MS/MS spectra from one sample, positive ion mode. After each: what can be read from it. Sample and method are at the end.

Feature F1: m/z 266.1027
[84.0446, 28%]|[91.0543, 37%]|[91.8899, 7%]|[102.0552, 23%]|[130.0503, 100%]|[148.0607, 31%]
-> Level 2: N-Phenylacetylglutamic acid | C13H15NO5 | [M+H]+ | O=C(O)CCC(NC(=O)Cc1ccccc1)C(=O)O. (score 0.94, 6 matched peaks). tR 2.5 min.
Annotated peaks: 148.0607 C5H10NO4+ (piece *NC(CCC(=O)O)C(=O)O) | 130.0503 C5H8NO3+ (loss of C8H8O2) | 102.0552 C4H8NO2+ (loss of C9H8O3) | 91.0543 C7H7+ benzyl/tropylium | 84.0446 C4H6NO+ (loss of C9H10O4)

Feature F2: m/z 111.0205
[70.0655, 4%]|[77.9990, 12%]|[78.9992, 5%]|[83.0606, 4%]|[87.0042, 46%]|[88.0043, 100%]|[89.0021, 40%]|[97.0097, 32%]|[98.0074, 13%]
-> Unassigned. tR 2.7 min.

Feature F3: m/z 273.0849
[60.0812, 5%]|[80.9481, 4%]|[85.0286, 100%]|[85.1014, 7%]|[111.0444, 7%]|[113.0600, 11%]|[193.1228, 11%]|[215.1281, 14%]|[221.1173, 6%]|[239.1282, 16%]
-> C12H14N2NaO4+; most likely C12H14N2O4 as [M+Na]+. No structure assigned. Likely class: Carboxylic acids and derivatives. This ion alone may not settle the call. Estimated probability 0.92. tR 2.9 min.
Annotated peaks: 113.0600 C6H9O2+ (loss of C6H5N2NaO2) | 111.0444 C6H7O2+ (loss of C6H7N2NaO2) | 85.0286 C4H5O2+ (loss of C8H9N2NaO2) | 60.0812 C3H10N+

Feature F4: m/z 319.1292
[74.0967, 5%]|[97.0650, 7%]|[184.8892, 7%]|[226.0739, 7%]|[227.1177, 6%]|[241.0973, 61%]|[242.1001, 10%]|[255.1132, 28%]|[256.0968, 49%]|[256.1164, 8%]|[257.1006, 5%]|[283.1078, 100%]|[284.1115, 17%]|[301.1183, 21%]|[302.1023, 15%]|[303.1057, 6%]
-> C16H19N2O5+; most likely C16H18N2O5 as [M+H]+. No structure assigned. Estimated probability 0.96. tR 3.0 min.
Annotated peaks: 302.1023 C16H16NO5+ (loss of NH3) | 301.1183 C16H17N2O4+ (loss of H2O) | 283.1078 C16H15N2O3+ (loss of 2 H2O) | 256.0968 C15H14NO3+ (loss of CH5NO2) | 255.1132 C15H15N2O2+ (loss of CH2O2 + H2O) | 241.0973 C14H13N2O2+ (loss of C2H6O3) | 227.1177 C14H15N2O+ (loss of C2H4O4) | 97.0650 C6H9O+ | 74.0967 C4H12N+
Candidates for C16H18N2O5 [M+H]+, with the chance of each: C=CC1=C(C)C(=O)NC1(O)C=C1NC(=O)C(CCC(=O)O)=C1C 19% | C=CC1=C(C)C(=O)NC1=CC1(O)NC(=O)C(CCC(=O)O)=C1C 8% | C=CC1=C(C)C(O)(C=C2NC(=O)C(CCC(=O)O)=C2C)NC1=O 6% | not listed 67%

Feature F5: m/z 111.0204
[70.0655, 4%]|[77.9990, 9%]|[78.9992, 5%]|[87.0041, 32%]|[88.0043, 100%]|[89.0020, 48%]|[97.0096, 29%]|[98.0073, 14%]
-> Unknown. tR 3.5 min.

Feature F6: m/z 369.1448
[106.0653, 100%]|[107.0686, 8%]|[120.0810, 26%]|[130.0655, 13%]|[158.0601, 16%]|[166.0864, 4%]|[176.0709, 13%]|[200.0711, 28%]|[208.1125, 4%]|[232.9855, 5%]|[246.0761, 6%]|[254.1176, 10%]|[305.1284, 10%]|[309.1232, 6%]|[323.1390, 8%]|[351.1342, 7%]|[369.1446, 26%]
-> C20H21N2O5+; most likely C20H20N2O5 as [M+H]+. No structure assigned. Estimated probability 0.99. tR 3.5 min.
Annotated peaks: 369.1446 C20H21N2O5+ precursor | 351.1342 C20H19N2O4+ (loss of H2O) | 323.1390 C19H19N2O3+ (loss of CH2O2) | 309.1232 C18H17N2O3+ (loss of C2H4O2) | 305.1284 C19H17N2O2+ (loss of CH2O2 + H2O) | 254.1176 C16H16NO2+ (loss of C4H5NO3) | 246.0761 C13H12NO4+ (loss of C7H9NO) | 208.1125 C15H14N+ (loss of C5H7NO5) | 200.0711 C12H10NO2+ (loss of C8H11NO3) | 176.0709 C10H10NO2+ (loss of C10H11NO3) | 166.0864 C9H12NO2+ | 158.0601 C10H8NO+ | 130.0655 C9H8N+ | 120.0810 C8H10N+ | 106.0653 C7H8N+
Candidates for C20H20N2O5 [M+H]+, with the chance of each: O=C(O)CC(N=Cc1ccccc1)C(=O)NC(Cc1ccccc1)C(=O)O (in silico) 13% | O=C(O)CC1NC(c2ccccc2)N(C(Cc2ccccc2)C(=O)O)C1=O (in silico) 5% | not listed 82%

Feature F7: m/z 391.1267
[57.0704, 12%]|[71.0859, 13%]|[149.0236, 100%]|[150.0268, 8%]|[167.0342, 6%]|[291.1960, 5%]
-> C20H20N2NaO5+; most likely C20H20N2O5 as [M+Na]+. No structure assigned. Likely class: Carboxylic acids and derivatives. This ion alone may not settle the call. Estimated probability 0.93. tR 3.5 min.
Annotated peaks: 167.0342 C8H7O4+ | 149.0236 C8H5O3+ | 71.0859 C5H11+ | 57.0704 C4H9+

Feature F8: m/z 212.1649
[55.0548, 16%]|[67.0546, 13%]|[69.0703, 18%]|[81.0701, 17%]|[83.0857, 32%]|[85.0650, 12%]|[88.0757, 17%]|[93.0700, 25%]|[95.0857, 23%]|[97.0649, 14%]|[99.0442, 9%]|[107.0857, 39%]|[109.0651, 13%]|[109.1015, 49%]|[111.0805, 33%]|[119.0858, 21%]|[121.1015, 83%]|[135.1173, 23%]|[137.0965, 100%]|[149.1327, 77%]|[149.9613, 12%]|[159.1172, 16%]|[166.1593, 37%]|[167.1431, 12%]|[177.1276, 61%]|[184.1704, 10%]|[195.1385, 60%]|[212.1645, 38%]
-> Composition C12H22NO2+; not identified further. Estimated probability 1.00. tR 3.5 min.
Annotated peaks: 212.1645 C12H22NO2+ precursor | 195.1385 C12H19O2+ (loss of NH3) | 184.1704 C11H22NO+ (loss of CO) | 177.1276 C12H17O+ (loss of H2O + NH3) | 167.1431 C11H19O+ (loss of CH3NO) | 166.1593 C11H20N+ (loss of CH2O2) | 159.1172 C12H15+ (loss of 2 H2O + NH3) | 149.1327 C11H17+ (loss of CH5NO2) | 137.0965 C9H13O+ (loss of C3H9NO) | 135.1173 C10H15+ (loss of C2H7NO2) | 121.1015 C9H13+ (loss of C3H9NO2) | 119.0858 C9H11+ (loss of C3H11NO2) | 111.0805 C7H11O+ (loss of C5H11NO) | 109.1015 C8H13+ (loss of C4H9NO2) | 109.0651 C7H9O+ (loss of C5H13NO) | 107.0857 C8H11+ (loss of C4H11NO2) | 99.0442 C5H7O2+ (loss of C7H15N) | 97.0649 C6H9O+ (loss of C6H13NO) | 95.0857 C7H11+ (loss of C5H11NO2) | 93.0700 C7H9+ (loss of C5H13NO2) | 85.0650 C5H9O+ (loss of C7H13NO) | 83.0857 C6H11+ (loss of C6H11NO2) | 81.0701 C6H9+ (loss of C6H13NO2) | 69.0703 C5H9+ (loss of C7H13NO2) | 67.0546 C5H7+ (loss of C7H15NO2) | 55.0548 C4H7+ (loss of C8H15NO2)

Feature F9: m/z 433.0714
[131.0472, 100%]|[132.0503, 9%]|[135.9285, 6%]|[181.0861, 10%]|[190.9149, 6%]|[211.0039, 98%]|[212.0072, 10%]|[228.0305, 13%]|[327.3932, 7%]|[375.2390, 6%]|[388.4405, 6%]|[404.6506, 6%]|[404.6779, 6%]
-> Unassigned. tR 3.6 min.

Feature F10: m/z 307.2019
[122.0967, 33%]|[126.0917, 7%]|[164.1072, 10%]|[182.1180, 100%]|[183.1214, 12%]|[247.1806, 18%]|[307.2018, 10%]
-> Ion formula probably C17H27N2O3+. Estimated probability 0.51. tR 3.6 min.
Annotated peaks: 307.2018 C17H27N2O3+ precursor | 247.1806 C15H23N2O+ (loss of C2H4O2) | 182.1180 C10H16NO2+ (loss of C7H11NO) | 164.1072 C10H14NO+ (loss of C7H13NO2) | 126.0917 C7H12NO+ (loss of C10H15NO2) | 122.0967 C8H12N+ (loss of C9H15NO3)

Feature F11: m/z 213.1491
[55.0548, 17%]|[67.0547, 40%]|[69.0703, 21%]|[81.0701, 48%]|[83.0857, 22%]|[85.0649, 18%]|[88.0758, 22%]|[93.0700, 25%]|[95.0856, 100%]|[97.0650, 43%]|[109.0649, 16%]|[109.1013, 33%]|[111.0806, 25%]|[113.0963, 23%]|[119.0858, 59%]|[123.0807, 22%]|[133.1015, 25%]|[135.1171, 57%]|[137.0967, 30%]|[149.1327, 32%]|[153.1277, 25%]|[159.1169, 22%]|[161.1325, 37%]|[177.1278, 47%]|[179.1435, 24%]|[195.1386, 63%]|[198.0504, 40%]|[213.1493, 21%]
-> Composition C12H21O3+; not identified further. Estimated probability 0.99. tR 3.7 min.
Annotated peaks: 213.1493 C12H21O3+ precursor | 195.1386 C12H19O2+ (loss of H2O) | 177.1278 C12H17O+ (loss of 2 H2O) | 159.1169 C12H15+ (loss of 3 H2O) | 153.1277 C10H17O+ (loss of C2H4O2) | 149.1327 C11H17+ (loss of CH2O2 + H2O) | 137.0967 C9H13O+ (loss of C3H8O2) | 135.1171 C10H15+ (loss of C2H6O3) | 133.1015 C10H13+ (loss of C2H8O3) | 123.0807 C8H11O+ (loss of C4H10O2) | 119.0858 C9H11+ (loss of C3H10O3) | 113.0963 C7H13O+ (loss of C5H8O2) | 111.0806 C7H11O+ (loss of C5H10O2) | 109.1013 C8H13+ (loss of C4H8O3) | 109.0649 C7H9O+ (loss of C5H12O2) | 97.0650 C6H9O+ (loss of C6H12O2) | 95.0856 C7H11+ (loss of C5H10O3) | 93.0700 C7H9+ (loss of C5H12O3) | 85.0649 C5H9O+ (loss of C7H12O2) | 83.0857 C6H11+ (loss of C6H10O3) | 81.0701 C6H9+ (loss of C6H12O3) | 69.0703 C5H9+ (loss of C7H12O3) | 67.0547 C5H7+ (loss of C7H14O3) | 55.0548 C4H7+ (loss of C8H14O3)

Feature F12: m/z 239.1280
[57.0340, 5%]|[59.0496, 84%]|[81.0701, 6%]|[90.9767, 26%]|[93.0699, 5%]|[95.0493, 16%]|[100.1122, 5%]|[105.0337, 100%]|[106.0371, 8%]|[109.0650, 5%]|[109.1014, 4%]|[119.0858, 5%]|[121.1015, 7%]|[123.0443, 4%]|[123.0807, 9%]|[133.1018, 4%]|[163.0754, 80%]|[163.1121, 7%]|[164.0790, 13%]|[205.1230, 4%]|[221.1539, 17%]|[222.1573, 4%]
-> C13H19O4+; most likely C13H18O4 as [M+H]+. No structure assigned. Estimated probability 0.95. tR 3.8 min.
Annotated peaks: 163.1121 C11H15O+ (loss of C2H4O3) | 163.0754 C10H11O2+ (loss of C3H8O2) | 133.1018 C10H13+ (loss of C3H6O4) | 123.0807 C8H11O+ (loss of C5H8O3) | 123.0443 C7H7O2+ (loss of C6H12O2) | 121.1015 C9H13+ (loss of C4H6O4) | 119.0858 C9H11+ (loss of C4H8O4) | 109.1014 C8H13+ (loss of C5H6O4) | 109.0650 C7H9O+ (loss of C6H10O3) | 105.0337 C7H5O+ (loss of C6H14O3) | 95.0493 C6H7O+ (loss of C7H12O3) | 93.0699 C7H9+ (loss of C6H10O4) | 81.0701 C6H9+ (loss of C7H10O4) | 59.0496 C3H7O+ (loss of C10H12O3) | 57.0340 C3H5O+ (loss of C10H14O3)
Candidates for C13H18O4 [M+H]+, with the chance of each: 1-(2-hydroxypropoxy)propan-2-yl benzoate, CC(O)COCC(C)OC(=O)c1ccccc1 10% | not listed 90%

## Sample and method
Organism or sample type: Homo sapiens
Acquired on: Q Exactive
Study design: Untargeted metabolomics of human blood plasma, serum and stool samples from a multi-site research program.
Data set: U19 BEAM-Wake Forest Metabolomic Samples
Keywords: Serum, Plasma, Fecal
